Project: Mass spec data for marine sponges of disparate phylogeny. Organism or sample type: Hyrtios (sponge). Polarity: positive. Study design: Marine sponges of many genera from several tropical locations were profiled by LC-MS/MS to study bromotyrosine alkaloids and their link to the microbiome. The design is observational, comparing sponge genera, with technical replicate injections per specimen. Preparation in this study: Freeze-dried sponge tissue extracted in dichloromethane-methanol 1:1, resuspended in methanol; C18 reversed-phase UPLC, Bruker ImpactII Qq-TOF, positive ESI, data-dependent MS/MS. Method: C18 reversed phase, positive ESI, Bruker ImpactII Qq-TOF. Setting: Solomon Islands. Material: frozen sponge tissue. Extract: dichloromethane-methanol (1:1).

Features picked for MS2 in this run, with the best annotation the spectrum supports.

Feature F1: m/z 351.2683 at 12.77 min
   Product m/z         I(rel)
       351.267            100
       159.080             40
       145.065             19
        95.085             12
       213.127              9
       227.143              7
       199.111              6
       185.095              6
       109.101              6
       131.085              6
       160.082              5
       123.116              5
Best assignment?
Ion formula C25H35O+; adduct and structure open. Confidence 0.99.
Peaks:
  351.267 = precursor
  227.143 = C16H19O+ (C9H16 lost)
  213.127 = C15H17O+ (C10H18 lost)
  199.111 = C14H15O+ (C11H20 lost)
  185.095 = C13H13O+ (C12H22 lost)
  159.080 = C11H11O+ (C14H24 lost)
  145.065 = C10H9O+
  131.085 = C10H11+
  123.116 = C9H15+
  109.101 = C8H13+
  95.085 = C7H11+

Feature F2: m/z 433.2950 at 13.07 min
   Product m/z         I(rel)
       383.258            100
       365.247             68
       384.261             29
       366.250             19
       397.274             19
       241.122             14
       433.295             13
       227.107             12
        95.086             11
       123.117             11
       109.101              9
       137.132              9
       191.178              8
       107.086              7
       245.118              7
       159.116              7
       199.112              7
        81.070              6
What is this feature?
C26H41O5+; most likely C26H40O5 as [M+H]+. No structure assigned. Confidence 0.91.
Peaks:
  433.295 = precursor
  397.274 = C26H37O3+ (2 H2O lost)
  383.258 = C25H35O3+ (CH6O2 lost)
  365.247 = C25H33O2+ (CH8O3 lost)
  245.118 = C15H17O3+ (C11H24O2 lost)
  227.107 = C15H15O2+
  199.112 = C14H15O+
  159.116 = C12H15+
  137.132 = C10H17+
  123.117 = C9H15+
  109.101 = C8H13+
  107.086 = C8H11+
  95.086 = C7H11+
  81.070 = C6H9+

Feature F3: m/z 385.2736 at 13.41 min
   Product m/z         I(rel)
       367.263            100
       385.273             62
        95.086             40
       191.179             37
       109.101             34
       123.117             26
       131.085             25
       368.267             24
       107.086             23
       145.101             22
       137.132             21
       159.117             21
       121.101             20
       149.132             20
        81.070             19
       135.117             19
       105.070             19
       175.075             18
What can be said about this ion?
Ion formula C25H37O3+; adduct and structure open. Confidence 1.00.
Peaks:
  385.273 = precursor
  367.263 = C25H35O2+ (H2O lost)
  175.075 = C11H11O2+
  159.117 = C12H15+
  149.132 = C11H17+
  145.101 = C11H13+
  137.132 = C10H17+
  135.117 = C10H15+
  131.085 = C10H11+
  123.117 = C9H15+
  121.101 = C9H13+
  109.101 = C8H13+
  107.086 = C8H11+
  105.070 = C8H9+
  95.086 = C7H11+
  81.070 = C6H9+

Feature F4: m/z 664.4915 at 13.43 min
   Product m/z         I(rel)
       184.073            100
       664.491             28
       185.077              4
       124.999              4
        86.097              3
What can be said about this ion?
C35H71NO8P+; most likely C35H70NO8P as [M+H]+. No structure assigned. Confidence 1.00.
Peaks:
  664.491 = precursor
  184.073 = C5H15NO4P+

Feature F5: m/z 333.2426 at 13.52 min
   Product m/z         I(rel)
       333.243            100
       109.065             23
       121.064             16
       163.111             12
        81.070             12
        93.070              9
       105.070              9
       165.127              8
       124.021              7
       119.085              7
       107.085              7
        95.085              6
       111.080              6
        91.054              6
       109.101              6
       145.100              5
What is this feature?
Ion formula C21H33O3+; adduct and structure open. Confidence 1.00.
Peaks:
  333.243 = precursor
  165.127 = C11H17O+ (C10H16O2 lost)
  163.111 = C11H15O+ (C10H18O2 lost)
  145.100 = C11H13+ (C10H20O3 lost)
  121.064 = C8H9O+
  119.085 = C9H11+
  111.080 = C7H11O+
  109.101 = C8H13+
  109.065 = C7H9O+
  107.085 = C8H11+
  105.070 = C8H9+
  95.085 = C7H11+
  93.070 = C7H9+
  91.054 = C7H7+
  81.070 = C6H9+

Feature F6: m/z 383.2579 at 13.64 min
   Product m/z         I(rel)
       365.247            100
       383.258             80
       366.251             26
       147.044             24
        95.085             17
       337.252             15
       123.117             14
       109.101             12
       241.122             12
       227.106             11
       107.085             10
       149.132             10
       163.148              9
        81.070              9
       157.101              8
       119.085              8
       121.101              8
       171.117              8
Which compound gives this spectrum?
Ion formula C25H35O3+; adduct and structure open. Confidence 1.00.
Peaks:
  383.258 = precursor
  365.247 = C25H33O2+ (H2O lost)
  337.252 = C24H33O+ (CH2O2 lost)
  241.122 = C16H17O2+ (C9H18O lost)
  227.106 = C15H15O2+ (C10H20O lost)
  171.117 = C13H15+
  163.148 = C12H19+
  157.101 = C12H13+
  149.132 = C11H17+
  147.044 = C9H7O2+
  123.117 = C9H15+
  121.101 = C9H13+
  119.085 = C9H11+
  109.101 = C8H13+
  107.085 = C8H11+
  95.085 = C7H11+
  81.070 = C6H9+

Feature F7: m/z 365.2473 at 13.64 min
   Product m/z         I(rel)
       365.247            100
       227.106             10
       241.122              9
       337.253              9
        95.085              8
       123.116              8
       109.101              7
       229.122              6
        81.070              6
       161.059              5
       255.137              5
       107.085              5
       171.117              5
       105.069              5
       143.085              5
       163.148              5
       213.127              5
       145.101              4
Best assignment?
Ion formula C25H33O2+; adduct and structure open. Confidence 0.99.
Peaks:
  365.247 = precursor
  337.253 = C24H33O+ (CO lost)
  255.137 = C17H19O2+ (C8H14 lost)
  241.122 = C16H17O2+ (C9H16 lost)
  229.122 = C15H17O2+ (C10H16 lost)
  227.106 = C15H15O2+ (C10H18 lost)
  213.127 = C15H17O+ (C10H16O lost)
  171.117 = C13H15+ (C12H18O2 lost)
  163.148 = C12H19+
  161.059 = C10H9O2+
  145.101 = C11H13+
  143.085 = C11H11+
  123.116 = C9H15+
  109.101 = C8H13+
  107.085 = C8H11+
  105.069 = C8H9+
  95.085 = C7H11+
  81.070 = C6H9+

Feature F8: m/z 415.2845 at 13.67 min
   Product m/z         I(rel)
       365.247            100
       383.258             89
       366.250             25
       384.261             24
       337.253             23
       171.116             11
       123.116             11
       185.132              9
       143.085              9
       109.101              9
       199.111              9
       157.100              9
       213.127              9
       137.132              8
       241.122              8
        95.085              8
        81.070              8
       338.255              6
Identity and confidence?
Ion formula C26H39O4+; adduct and structure open. Confidence 0.98.
Peaks:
  383.258 = C25H35O3+ (CH4O lost)
  365.247 = C25H33O2+ (CH6O2 lost)
  337.253 = C24H33O+ (C2H6O3 lost)
  241.122 = C16H17O2+ (C10H22O2 lost)
  213.127 = C15H17O+
  199.111 = C14H15O+
  185.132 = C14H17+
  171.116 = C13H15+
  157.100 = C12H13+
  143.085 = C11H11+
  137.132 = C10H17+
  123.116 = C9H15+
  109.101 = C8H13+
  95.085 = C7H11+
  81.070 = C6H9+

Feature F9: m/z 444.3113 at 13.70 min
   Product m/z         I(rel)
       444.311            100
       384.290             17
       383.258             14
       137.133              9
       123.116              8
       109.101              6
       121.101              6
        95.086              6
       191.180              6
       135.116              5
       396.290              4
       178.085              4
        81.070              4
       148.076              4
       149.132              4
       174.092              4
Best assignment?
Ion formula C27H42NO4+; adduct and structure open. Confidence 0.99.
Peaks:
  444.311 = precursor
  396.290 = C26H38NO2+ (CH4O2 lost)
  384.290 = C25H38NO2+ (C2H4O2 lost)
  383.258 = C25H35O3+ (C2H7NO lost)
  178.085 = C10H12NO2+
  174.092 = C11H12NO+
  149.132 = C11H17+
  148.076 = C9H10NO+
  137.133 = C10H17+
  135.116 = C10H15+
  123.116 = C9H15+
  121.101 = C9H13+
  109.101 = C8H13+
  95.086 = C7H11+
  81.070 = C6H9+

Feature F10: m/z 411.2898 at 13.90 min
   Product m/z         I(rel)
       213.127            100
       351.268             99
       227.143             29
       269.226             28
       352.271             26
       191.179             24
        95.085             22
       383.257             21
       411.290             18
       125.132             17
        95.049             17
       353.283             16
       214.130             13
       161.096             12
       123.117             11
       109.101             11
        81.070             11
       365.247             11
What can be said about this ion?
Ion formula C27H39O3+; adduct and structure open. Confidence 0.99.
Peaks:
  411.290 = precursor
  383.257 = C25H35O3+ (C2H4 lost)
  365.247 = C25H33O2+ (C2H6O lost)
  353.283 = C25H37O+ (C2H2O2 lost)
  351.268 = C25H35O+ (C2H4O2 lost)
  269.226 = C20H29+ (C7H10O3 lost)
  227.143 = C16H19O+ (C11H20O2 lost)
  213.127 = C15H17O+ (C12H22O2 lost)
  161.096 = C11H13O+
  125.132 = C9H17+
  123.117 = C9H15+
  109.101 = C8H13+
  95.085 = C7H11+
  95.049 = C6H7O+
  81.070 = C6H9+

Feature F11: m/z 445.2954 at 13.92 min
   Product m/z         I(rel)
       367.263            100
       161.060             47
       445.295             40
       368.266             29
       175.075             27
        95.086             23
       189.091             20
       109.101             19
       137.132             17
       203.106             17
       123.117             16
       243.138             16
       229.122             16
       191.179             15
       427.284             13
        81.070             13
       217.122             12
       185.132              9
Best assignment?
Ion formula C27H41O5+; adduct and structure open. Confidence 1.00.
Peaks:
  445.295 = precursor
  427.284 = C27H39O4+ (H2O lost)
  367.263 = C25H35O2+ (C2H6O3 lost)
  243.138 = C16H19O2+
  229.122 = C15H17O2+
  217.122 = C14H17O2+
  203.106 = C13H15O2+
  189.091 = C12H13O2+
  185.132 = C14H17+
  175.075 = C11H11O2+
  161.060 = C10H9O2+
  137.132 = C10H17+
  123.117 = C9H15+
  109.101 = C8H13+
  95.086 = C7H11+
  81.070 = C6H9+

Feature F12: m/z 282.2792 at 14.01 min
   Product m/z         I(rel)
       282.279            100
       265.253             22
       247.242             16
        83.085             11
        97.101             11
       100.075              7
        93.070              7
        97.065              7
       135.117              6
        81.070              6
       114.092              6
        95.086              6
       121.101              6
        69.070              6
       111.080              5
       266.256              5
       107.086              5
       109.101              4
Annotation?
C18H35NO, [M+H]+: FA 18:1 amide or an isomer (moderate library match).
Peaks:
  282.279 = precursor
  265.253 = C18H33O+ (NH3 lost)
  247.242 = C18H31+ (H2O + NH3 lost)
  135.117 = C10H15+ (C8H21NO lost)
  121.101 = C9H13+ (C9H23NO lost)
  114.092 = C6H12NO+ (C12H24 lost)
  111.080 = C7H11O+ (C11H25N lost)
  109.101 = C8H13+ (C10H23NO lost)
  107.086 = C8H11+ (C10H25NO lost)
  100.075 = C5H10NO+ (C13H26 lost)
  97.101 = C7H13+ (C11H23NO lost)
  97.065 = C6H9O+ (C12H27N lost)
  95.086 = C7H11+ (C11H25NO lost)
  93.070 = C7H9+ (C11H27NO lost)
  83.085 = C6H11+ (C12H25NO lost)
  81.070 = C6H9+
  69.070 = C5H9+
